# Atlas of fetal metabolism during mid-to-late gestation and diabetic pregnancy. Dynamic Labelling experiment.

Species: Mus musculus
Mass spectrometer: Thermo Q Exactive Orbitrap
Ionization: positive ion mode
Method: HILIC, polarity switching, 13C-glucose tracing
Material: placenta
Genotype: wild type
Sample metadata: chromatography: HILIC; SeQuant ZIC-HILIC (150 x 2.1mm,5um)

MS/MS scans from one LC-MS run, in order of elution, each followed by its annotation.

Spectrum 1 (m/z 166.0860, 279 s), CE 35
# intense
120.0808 [C8H10N+ (loss of CH2O2)]
# moderate
60.0622, 64.9058, 73.9690, 78.9091, 86.9507, 129.0259
Call: C9H12NO2+; most likely C9H11NO2 as [M+H]+. No structure assigned.
Structure candidates for C9H11NO2 [M+H]+, most likely first: Phenylalanine, NC(Cc1ccccc1)C(=O)O (0.17) | none of these (0.83)

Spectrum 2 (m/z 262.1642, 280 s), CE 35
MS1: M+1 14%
# intense
85.0289 [C4H5O2+ (loss of C8H19NO3)]
# moderate
145.0495 [C6H9O4+ (loss of C6H15NO)], 262.1648 [precursor]
# faint
59.0499, 60.0816 [C3H10N+], 144.1019 [C7H14NO2+ (loss of C5H10O3)], 185.0817, 204.1230
Call: CAR 5:0;O, C12H23NO5, [M+H]+; acylcarnitine by its class-specific fragments.

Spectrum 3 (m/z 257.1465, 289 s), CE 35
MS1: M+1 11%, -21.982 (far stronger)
# intense
140.0682 [C5H11NNaO2+ (loss of C5H11NO2)]
# faint
74.0971
Call: Composition C10H22N2NaO4+; not identified further. Class: Carboxylic acids and derivatives.

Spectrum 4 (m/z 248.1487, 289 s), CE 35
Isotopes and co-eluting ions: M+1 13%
# intense
85.0290 [C4H5O2+ (loss of C7H17NO3)]
# moderate
60.0815 [C3H10N+ (loss of C8H12O5)], 103.0394 [C4H7O3+ (loss of C7H15NO2)], 189.0757 [C8H13O5+ (loss of C3H9N)], 248.1493 [precursor]
# faint
87.0444, 144.1019 [C7H14NO2+ (loss of C4H8O3)], 145.0496
Call: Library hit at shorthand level: CAR 4:0;O | C11H21NO5 | [M+H]+.

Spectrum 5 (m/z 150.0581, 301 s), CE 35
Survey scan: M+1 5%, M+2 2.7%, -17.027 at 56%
# intense
104.0532 [C4H10NS+ (loss of CH2O2)], 133.0319 [C5H9O2S+ (loss of NH3)]
# moderate
56.0503 [C3H6N+ (loss of C2H6O2S)], 61.0114 [C2H5S+ (loss of C3H7NO2)], 87.0269 [C4H7S+ (loss of CH5NO2)], 102.0553 [C4H8NO2+ (loss of CH4S)], 150.0584 [precursor]
# faint
74.0243 [C2H4NO2+ (loss of C3H8S)], 74.0607 [C3H8NO+ (loss of C2H4OS)], 84.0449 [C4H6NO+ (loss of CH6OS)], 85.0288 [C4H5O2+ (loss of CH7NS)], 105.0373 [C4H9OS+ (loss of CH3NO)]
Call: Methionine, C5H11NO2S, [M+H]+, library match (level 2). SMILES CSCCC(N)C(=O)O. Belongs to Carboxylic acids and derivatives.

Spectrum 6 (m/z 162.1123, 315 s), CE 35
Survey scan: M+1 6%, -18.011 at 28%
# intense
162.1124 [precursor]
# moderate
116.0708 [C5H10NO2+ (loss of C2H6O)]
# faint
50.9796, 58.0659 [C3H8N+ (loss of C4H8O3)], 59.0498 [C3H7O+ (loss of C4H9NO2)], 60.0813 [C3H10N+ (loss of C4H6O3)], 61.0290 [C2H5O2+ (loss of C5H11NO)], 84.0448 [C4H6NO+ (loss of C3H10O2)], 95.9539, 98.0605 [C5H8NO+ (loss of C2H8O2)], 102.0919 [C5H12NO+ (loss of C2H4O2)], 103.0386 [C4H7O3+ (loss of C3H9N)], 130.0396, 130.0493, 144.0655
Call: Composition C7H16NO3+; not identified further.

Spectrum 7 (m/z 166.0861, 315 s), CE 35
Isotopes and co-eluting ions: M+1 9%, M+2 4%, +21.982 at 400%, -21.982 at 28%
# intense
166.0862 [precursor]
# faint
110.0714, 120.0810 [C8H10N+ (loss of CH2O2)], 121.0887 [C8H11N+•], 121.8675, 151.0630 [C8H9NO2+•]
Call: Composition C9H12NO2+; not identified further.

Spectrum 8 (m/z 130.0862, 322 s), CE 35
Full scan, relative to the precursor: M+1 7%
# intense
74.0243 [C2H4NO2+ (loss of C4H8)], 84.0813 [C5H10N+ (loss of CH2O2)]
# moderate
130.0863 [precursor]
# faint
74.0972, 84.0450 [C4H6NO+ (loss of C2H6O)], 86.0065, 88.0761 [C4H10NO+ (loss of C2H2O)]
Call: Composition C6H12NO2+; not identified further. Class: Carboxylic acids and derivatives.

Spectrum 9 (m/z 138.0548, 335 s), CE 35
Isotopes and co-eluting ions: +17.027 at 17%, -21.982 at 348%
# intense
138.0553 [precursor]
# moderate
69.0344 [C4H5O+ (loss of C3H3NO)], 96.0450 [C5H6NO+ (loss of C2H2O)]
# faint
75.9960
Call: Composition C7H8NO2+; not identified further.

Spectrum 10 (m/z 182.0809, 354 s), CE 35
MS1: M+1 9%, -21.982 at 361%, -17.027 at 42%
# intense
123.0443 [C7H7O2+ (loss of C2H5NO)], 136.0757 [C8H10NO+ tyrosine immonium]
# moderate
119.0493 [C8H7O+ (loss of CH5NO2)], 147.0440 [C9H7O2+ (loss of H2O + NH3)], 165.0546 [C9H9O3+ (loss of NH3)]
# faint
91.0547 [C7H7+ benzyl/tropylium], 95.0495, 182.0812 [precursor]
Call: [M+H]+ of C9H11NO3: Tyrosine, NC(Cc1ccc(O)cc1)C(=O)O. Class: Carboxylic acids and derivatives.
Structure candidates for C9H11NO3 [M+H]+, most likely first: Tyrosine, NC(Cc1ccc(O)cc1)C(=O)O (0.92) | none of these (0.08)

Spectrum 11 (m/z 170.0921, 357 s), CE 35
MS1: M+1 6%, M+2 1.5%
# intense
96.0686, 109.0763 [C6H9N2+ (loss of CH3NO2)], 170.0924 [precursor]
# moderate
97.0765 [C5H9N2+ (loss of C2H3NO2)], 126.1027 [C6H12N3+ (loss of CO2)]
# faint
83.0608 [C4H7N2+ (loss of C3H5NO2)], 85.0766, 95.0608 [C5H7N2+ (loss of C2H5NO2)], 124.0867 [C6H10N3+ (loss of CH2O2)], 125.0710 [C6H9N2O+ (loss of CH3NO)], 153.0654 [C7H9N2O2+ (loss of NH3)]
Call: C7H12N3O2+; most likely C7H11N3O2 as [M+H]+. No structure assigned. Class: Carboxylic acids and derivatives.
Structure candidates for C7H11N3O2 [M+H]+, most likely first: 3-methylhistidine, Cn1cncc1CC(N)C(=O)O (0.29) | 1-Methyl-L-histidine, Cn1cnc(CC(N)C(=O)O)c1 (0.19) | none of these (0.52)

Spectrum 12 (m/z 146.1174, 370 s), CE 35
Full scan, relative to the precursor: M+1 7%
# intense
87.0446 [C4H7O2+ (loss of C3H9N)], 146.1175 [precursor]
# moderate
60.0815 [C3H10N+ (loss of C4H6O2)]
# faint
100.0760 [C5H10NO+ (loss of C2H6O)]
Call: Composition C7H16NO2+; not identified further.

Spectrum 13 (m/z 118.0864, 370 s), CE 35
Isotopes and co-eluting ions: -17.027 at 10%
# intense
74.0606 [C3H8NO+ (loss of C2H4O)], 79.0217
# moderate
56.0502 [C3H6N+ (loss of C2H6O2)], 97.0323, 102.0919
Call: Composition C5H12NO2+; not identified further.

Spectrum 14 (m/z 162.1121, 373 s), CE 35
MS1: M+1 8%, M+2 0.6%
# intense
162.1125 [precursor]
# moderate
60.0816 [C3H10N+ (loss of C4H6O3)], 103.0394 [C4H7O3+ (loss of C3H9N)]
# faint
58.0657, 85.0290 [C4H5O2+ (loss of C3H11NO)], 102.0918 [C5H12NO+ (loss of C2H4O2)]
Call: Composition C7H16NO3+; not identified further.

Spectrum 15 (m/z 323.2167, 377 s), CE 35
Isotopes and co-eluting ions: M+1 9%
# intense
162.1125 [C7H16NO3+ (loss of C7H15NO3)]
# faint
60.0815, 103.0393
Call: Composition C14H31N2O6+; not identified further.

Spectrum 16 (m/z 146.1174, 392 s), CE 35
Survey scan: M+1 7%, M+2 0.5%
# intense
87.0446 [C4H7O2+ (loss of C3H9N)], 146.1175 [precursor]
# moderate
60.0815 [C3H10N+ (loss of C4H6O2)]
# faint
100.0761, 128.0710
Call: Composition C7H16NO2+; not identified further.
Structure candidates for C7H16NO2 [M]+, most likely first: Acetylcholine, CC(=O)OCC[N+](C)(C)C (0.36) | Deoxycarnitine, C[N+](C)(C)CCCC(=O)O (0.13) | none of these (0.51)

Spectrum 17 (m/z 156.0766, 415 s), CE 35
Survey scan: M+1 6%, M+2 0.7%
# intense
110.0716 [C5H8N3+ histidine immonium]
# moderate
156.0769 [precursor]
# faint
83.0609 [C4H7N2+ (loss of C2H3NO2)], 93.0453 [C5H5N2+ (loss of CH5NO2)], 95.0609 [C5H7N2+ (loss of CH3NO2)]
Call: Putatively histidine (C6H9N3O2, [M+H]+): NC(Cc1cnc[nH]1)C(=O)O

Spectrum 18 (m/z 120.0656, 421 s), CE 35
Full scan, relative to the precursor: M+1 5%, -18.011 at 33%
# intense
74.0607 [C3H8NO+ (loss of CH2O2)]
# moderate
56.0503 [C3H6N+ (loss of CH2O2 + H2O)], 102.0554 [C4H8NO2+ (loss of H2O)]
# faint
84.0449, 120.0659 [precursor]
Call: C4H10NO3+; most likely C4H9NO3 as [M+H]+. No structure assigned. Class: Carboxylic acids and derivatives.
Structure candidates for C4H9NO3 [M+H]+, most likely first: threonine, CC(O)C(N)C(=O)O (0.16) | none of these (0.84)

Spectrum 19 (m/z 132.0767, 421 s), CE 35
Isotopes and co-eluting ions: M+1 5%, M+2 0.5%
# intense
86.0606, 90.0555 [C3H8NO2+ (loss of CH2N2)], 132.0768 [precursor]
# moderate
68.0502
# faint
87.0558 [C3H7N2O+ (loss of CH3NO)], 114.0666 [C4H8N3O+ (loss of H2O)]
Call: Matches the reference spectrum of Creatine. Formula C4H9N3O2, ion [M+H]+, structure CN(CC(=O)O)C(=N)N.

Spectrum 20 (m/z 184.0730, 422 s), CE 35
# intense
86.0969 [C5H12N+ (loss of H3PO4)], 124.9998 [C2H6O4P+ (loss of C3H9N)], 184.0736 [precursor]
# moderate
60.0816 [C3H10N+ protonated trimethylamine], 71.0738, 86.0604 [C4H8NO+ (loss of CH7O3P)]
# faint
67.9901, 76.9969, 101.9041
Call: [M]+ of C5H15NO4P: Phosphocholine, C[N+](C)(C)CCOP(=O)([O-])O.
Structure candidates for C5H14NO4P [M]+, most likely first: Phosphocholine, C[N+](C)(C)CCOP(=O)([O-])O (0.95) | none of these (0.05)
